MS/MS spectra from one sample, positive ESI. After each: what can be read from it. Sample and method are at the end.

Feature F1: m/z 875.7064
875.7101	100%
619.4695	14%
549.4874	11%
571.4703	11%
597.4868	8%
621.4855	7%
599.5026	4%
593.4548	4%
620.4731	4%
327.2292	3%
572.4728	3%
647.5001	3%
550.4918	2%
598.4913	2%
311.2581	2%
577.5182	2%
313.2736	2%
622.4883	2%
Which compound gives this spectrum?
C55H96NaO6+; most likely C55H96O6 as [M+Na]+. No structure assigned. Class: Glycerolipids. Eluted at 26.9 min.
Peak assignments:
  311.2581 = C19H35O3+
  313.2736 = C19H37O3+
  327.2292 = C20H32NaO2+
  549.4874 = C35H65O4+
  619.4695 = C39H64NaO4+
  647.5001 = C41H68NaO4+
  875.7101 = C55H96NaO6+ (precursor)

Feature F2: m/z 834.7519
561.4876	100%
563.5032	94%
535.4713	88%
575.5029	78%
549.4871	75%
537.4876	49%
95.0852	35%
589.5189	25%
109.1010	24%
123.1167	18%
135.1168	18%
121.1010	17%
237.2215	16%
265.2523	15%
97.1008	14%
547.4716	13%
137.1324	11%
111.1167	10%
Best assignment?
[M+NH4]+ of TG 49:2, C52H96O6 (rule-based lipid annotation). Sum composition; the individual chains are not resolved. Eluted at 27.2 min.
Peak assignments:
  95.0852 = C7H11+
  97.1008 = C7H13+
  109.1010 = C8H13+
  111.1167 = C8H15+
  121.1010 = C9H13+
  123.1167 = C9H15+
  135.1168 = C10H15+
  137.1324 = C10H17+
  237.2215 = C16H29O+
  265.2523 = C18H33O+
  535.4713 = C34H63O4+
  537.4876 = C34H65O4+
  547.4716 = C35H63O4+
  549.4871 = C35H65O4+
  561.4876 = C36H65O4+
  563.5032 = C36H67O4+
  575.5029 = C37H67O4+
  589.5189 = C38H69O4+

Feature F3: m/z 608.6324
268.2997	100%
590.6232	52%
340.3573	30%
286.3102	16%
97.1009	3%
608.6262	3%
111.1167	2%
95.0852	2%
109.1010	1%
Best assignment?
C40H82NO2+; most likely C40H81NO2 as [M+H]+. No structure assigned. Class: Fatty Acyls. Eluted at 25.1 min.
Peak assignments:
  268.2997 = C18H38N+
  286.3102 = C18H40NO+
  340.3573 = C22H46NO+
  590.6232 = C40H80NO+ (loss of H2O)
  608.6262 = C40H82NO2+ (precursor)
Chance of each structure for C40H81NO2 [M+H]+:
  N-[(2S,3R)-3-hydroxyoctadecan-2-yl]docosanamide, CCCCCCCCCCCCCCCCCCCCCC(=O)NC(C)C(O)CCCCCCCCCCCCCCC (30%)
  CCCCCCCCCCCCCCCCCCCCCC(=O)NC(CO)CCCCCCCCCCCCCCCC (in silico) (5%)
  something else (65%)

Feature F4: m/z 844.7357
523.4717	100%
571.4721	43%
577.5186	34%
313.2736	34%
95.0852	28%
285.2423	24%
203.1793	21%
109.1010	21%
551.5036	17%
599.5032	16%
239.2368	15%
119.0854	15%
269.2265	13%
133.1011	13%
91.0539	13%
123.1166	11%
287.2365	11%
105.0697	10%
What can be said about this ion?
triacylglycerol; TG 50:4; C53H94O6; [M+NH4]+. Eluted at 26.9 min.
Peak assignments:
  91.0539 = C7H7+
  95.0852 = C7H11+
  105.0697 = C8H9+
  109.1010 = C8H13+
  119.0854 = C9H11+
  123.1166 = C9H15+
  133.1011 = C10H13+
  203.1793 = C15H23+
  239.2368 = C16H31O+
  269.2265 = C20H29+
  285.2423 = C17H33O3+
  287.2365 = C20H31O+
  313.2736 = C19H37O3+
  523.4717 = C33H63O4+
  551.5036 = C35H67O4+
  571.4721 = C37H63O4+
  577.5186 = C37H69O4+
  599.5032 = C39H67O4+

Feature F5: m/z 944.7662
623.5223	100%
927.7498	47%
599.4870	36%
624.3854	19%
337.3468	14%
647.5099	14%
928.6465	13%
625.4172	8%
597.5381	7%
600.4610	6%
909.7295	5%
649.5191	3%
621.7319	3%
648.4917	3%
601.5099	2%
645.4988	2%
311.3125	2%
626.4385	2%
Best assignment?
C61H102NO6+; most likely C61H98O6 as [M+NH4]+. No structure assigned. Class: Glycerolipids. Eluted at 26.3 min.
Peak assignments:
  337.3468 = C23H45O+
  597.5381 = C44H69+
  600.4610 = C37H62NO5+
  623.5223 = C38H71O6+
  647.5099 = C39H69NO6+•
  909.7295 = C61H97O5+ (loss of H2O + NH3)

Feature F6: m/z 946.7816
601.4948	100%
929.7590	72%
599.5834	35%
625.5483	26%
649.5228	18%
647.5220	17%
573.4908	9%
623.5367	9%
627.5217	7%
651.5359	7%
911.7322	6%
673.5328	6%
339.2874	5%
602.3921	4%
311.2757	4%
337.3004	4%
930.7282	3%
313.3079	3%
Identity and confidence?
Composition C61H104NO6+; not identified further. Class: Glycerolipids. Eluted at 26.7 min.
Peak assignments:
  601.4948 = C42H65O2+
  623.5367 = C42H71O3+
  647.5220 = C40H71O6+
  651.5359 = C43H71O4+
  929.7590 = C61H101O6+ (loss of NH3)

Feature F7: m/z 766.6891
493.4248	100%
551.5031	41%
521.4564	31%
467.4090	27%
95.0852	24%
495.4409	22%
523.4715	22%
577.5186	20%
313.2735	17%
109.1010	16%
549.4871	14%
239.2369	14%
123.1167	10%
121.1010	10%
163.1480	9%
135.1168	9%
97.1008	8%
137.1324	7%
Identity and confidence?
Lipid: TG 44:1 (C47H88O6, [M+NH4]+). Eluted at 26.5 min.
Peak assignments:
  95.0852 = C7H11+
  97.1008 = C7H13+
  109.1010 = C8H13+
  121.1010 = C9H13+
  123.1167 = C9H15+
  135.1168 = C10H15+
  137.1324 = C10H17+
  163.1480 = C12H19+
  239.2369 = C16H31O+
  313.2735 = C19H37O3+
  467.4090 = C29H55O4+
  493.4248 = C31H57O4+
  495.4409 = C31H59O4+
  521.4564 = C33H61O4+
  523.4715 = C33H63O4+
  549.4871 = C35H65O4+
  551.5031 = C35H67O4+
  577.5186 = C37H69O4+

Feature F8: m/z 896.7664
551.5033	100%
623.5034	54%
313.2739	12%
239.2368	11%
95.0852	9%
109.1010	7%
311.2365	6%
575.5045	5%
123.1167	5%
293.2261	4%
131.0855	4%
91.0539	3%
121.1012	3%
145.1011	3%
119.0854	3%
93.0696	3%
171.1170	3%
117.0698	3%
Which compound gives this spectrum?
triacylglycerol; TG 54:6; C57H98O6; [M+NH4]+. Eluted at 27.3 min.
Peak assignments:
  95.0852 = C7H11+
  109.1010 = C8H13+
  123.1167 = C9H15+
  131.0855 = C10H11+
  239.2368 = C16H31O+
  293.2261 = C22H29+
  311.2365 = C22H31O+
  313.2739 = C19H37O3+
  551.5033 = C35H67O4+
  575.5045 = C37H67O4+
  623.5034 = C41H67O4+

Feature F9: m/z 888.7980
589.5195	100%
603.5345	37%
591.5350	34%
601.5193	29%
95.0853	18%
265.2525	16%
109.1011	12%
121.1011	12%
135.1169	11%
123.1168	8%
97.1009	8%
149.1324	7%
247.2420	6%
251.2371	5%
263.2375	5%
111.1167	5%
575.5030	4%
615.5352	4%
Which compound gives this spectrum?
triacylglycerol; TG 53:3; C56H102O6; [M+NH4]+. Sum composition; the individual chains are not resolved. Eluted at 27.7 min.
Peak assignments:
  95.0853 = C7H11+
  97.1009 = C7H13+
  109.1011 = C8H13+
  111.1167 = C8H15+
  121.1011 = C9H13+
  123.1168 = C9H15+
  135.1169 = C10H15+
  149.1324 = C11H17+
  247.2420 = C18H31+
  251.2371 = C17H31O+
  263.2375 = C18H31O+
  265.2525 = C18H33O+
  575.5030 = C37H67O4+
  589.5195 = C38H69O4+
  591.5350 = C38H71O4+
  601.5193 = C39H69O4+
  603.5345 = C39H71O4+
  615.5352 = C40H71O4+

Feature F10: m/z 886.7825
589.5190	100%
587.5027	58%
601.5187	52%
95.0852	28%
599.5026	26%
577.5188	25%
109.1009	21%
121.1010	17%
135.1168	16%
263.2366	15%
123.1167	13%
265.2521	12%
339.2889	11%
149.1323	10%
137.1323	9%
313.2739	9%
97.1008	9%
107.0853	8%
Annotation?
[M+NH4]+ of TG 53:4, C56H100O6 (rule-based lipid annotation). Eluted at 27.3 min.
Peak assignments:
  95.0852 = C7H11+
  97.1008 = C7H13+
  107.0853 = C8H11+
  109.1009 = C8H13+
  121.1010 = C9H13+
  123.1167 = C9H15+
  135.1168 = C10H15+
  137.1323 = C10H17+
  149.1323 = C11H17+
  263.2366 = C18H31O+
  265.2521 = C18H33O+
  313.2739 = C19H37O3+
  339.2889 = C21H39O3+
  577.5188 = C37H69O4+
  587.5027 = C38H67O4+
  589.5190 = C38H69O4+
  599.5026 = C39H67O4+
  601.5187 = C39H69O4+

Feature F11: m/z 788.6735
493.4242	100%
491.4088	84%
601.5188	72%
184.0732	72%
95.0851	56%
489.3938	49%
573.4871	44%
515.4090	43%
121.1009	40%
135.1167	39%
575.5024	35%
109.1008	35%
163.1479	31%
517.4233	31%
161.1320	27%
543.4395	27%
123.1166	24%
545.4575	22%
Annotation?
triacylglycerol; TG 46:4; C49H86O6; [M+NH4]+. Eluted at 25.5 min.
Peak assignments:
  95.0851 = C7H11+
  109.1008 = C8H13+
  121.1009 = C9H13+
  123.1166 = C9H15+
  135.1167 = C10H15+
  161.1320 = C12H17+
  163.1479 = C12H19+
  489.3938 = C31H53O4+
  491.4088 = C31H55O4+
  493.4242 = C31H57O4+
  515.4090 = C33H55O4+
  517.4233 = C33H57O4+
  543.4395 = C35H59O4+
  545.4575 = C35H61O4+
  573.4871 = C37H65O4+
  575.5024 = C37H67O4+
  601.5188 = C39H69O4+

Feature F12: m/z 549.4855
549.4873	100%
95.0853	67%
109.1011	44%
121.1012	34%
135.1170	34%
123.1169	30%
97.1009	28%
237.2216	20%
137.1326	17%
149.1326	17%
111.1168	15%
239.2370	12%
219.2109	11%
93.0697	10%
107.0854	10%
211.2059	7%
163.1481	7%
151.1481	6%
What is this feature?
Composition C35H65O4+; not identified further. Class: Glycerolipids. Eluted at 27.1 min.
Peak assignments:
  93.0697 = C7H9+
  95.0853 = C7H11+
  97.1009 = C7H13+
  107.0854 = C8H11+
  109.1011 = C8H13+
  111.1168 = C8H15+
  121.1012 = C9H13+
  123.1169 = C9H15+
  135.1170 = C10H15+
  137.1326 = C10H17+
  149.1326 = C11H17+
  151.1481 = C11H19+
  163.1481 = C12H19+
  211.2059 = C14H27O+
  219.2109 = C16H27+
  237.2216 = C16H29O+
  239.2370 = C16H31O+
  549.4873 = C35H65O4+ (precursor)

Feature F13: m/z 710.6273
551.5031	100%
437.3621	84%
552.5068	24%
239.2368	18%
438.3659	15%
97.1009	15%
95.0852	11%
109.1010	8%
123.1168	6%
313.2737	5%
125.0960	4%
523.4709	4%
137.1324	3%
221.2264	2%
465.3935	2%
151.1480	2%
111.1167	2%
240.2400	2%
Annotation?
Lipid: TG 40:1 (C43H80O6, [M+NH4]+). Eluted at 25.5 min.
Peak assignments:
  95.0852 = C7H11+
  97.1009 = C7H13+
  109.1010 = C8H13+
  123.1168 = C9H15+
  239.2368 = C16H31O+
  313.2737 = C19H37O3+
  437.3621 = C27H49O4+
  551.5031 = C35H67O4+

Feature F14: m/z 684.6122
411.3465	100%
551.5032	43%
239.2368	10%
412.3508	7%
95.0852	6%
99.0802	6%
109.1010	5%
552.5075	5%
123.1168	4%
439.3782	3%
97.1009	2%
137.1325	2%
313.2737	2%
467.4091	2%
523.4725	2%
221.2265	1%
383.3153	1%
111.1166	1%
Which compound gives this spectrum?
triacylglycerol; TG 38:0; C41H78O6; [M+NH4]+. Eluted at 25.2 min.
Peak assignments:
  95.0852 = C7H11+
  99.0802 = C6H11O+
  109.1010 = C8H13+
  239.2368 = C16H31O+
  411.3465 = C25H47O4+
  551.5032 = C35H67O4+

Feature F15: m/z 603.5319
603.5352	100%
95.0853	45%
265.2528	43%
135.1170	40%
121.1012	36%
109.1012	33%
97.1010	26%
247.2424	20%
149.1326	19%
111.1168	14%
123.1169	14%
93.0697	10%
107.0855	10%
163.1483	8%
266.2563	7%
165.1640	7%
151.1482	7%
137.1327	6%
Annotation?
Composition C39H71O4+; not identified further. Class: Glycerolipids. Eluted at 28.0 min.
Peak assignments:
  93.0697 = C7H9+
  95.0853 = C7H11+
  97.1010 = C7H13+
  107.0855 = C8H11+
  109.1012 = C8H13+
  111.1168 = C8H15+
  121.1012 = C9H13+
  123.1169 = C9H15+
  135.1170 = C10H15+
  137.1327 = C10H17+
  149.1326 = C11H17+
  151.1482 = C11H19+
  163.1483 = C12H19+
  165.1640 = C12H21+
  247.2424 = C18H31+
  265.2528 = C18H33O+
  603.5352 = C39H71O4+ (precursor)

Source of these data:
Sample origin: Homo sapiens
Study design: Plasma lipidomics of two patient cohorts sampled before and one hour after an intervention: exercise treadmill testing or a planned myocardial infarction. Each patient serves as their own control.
Material: plasma
Extract: modified Folch chloroform/methanol
Method: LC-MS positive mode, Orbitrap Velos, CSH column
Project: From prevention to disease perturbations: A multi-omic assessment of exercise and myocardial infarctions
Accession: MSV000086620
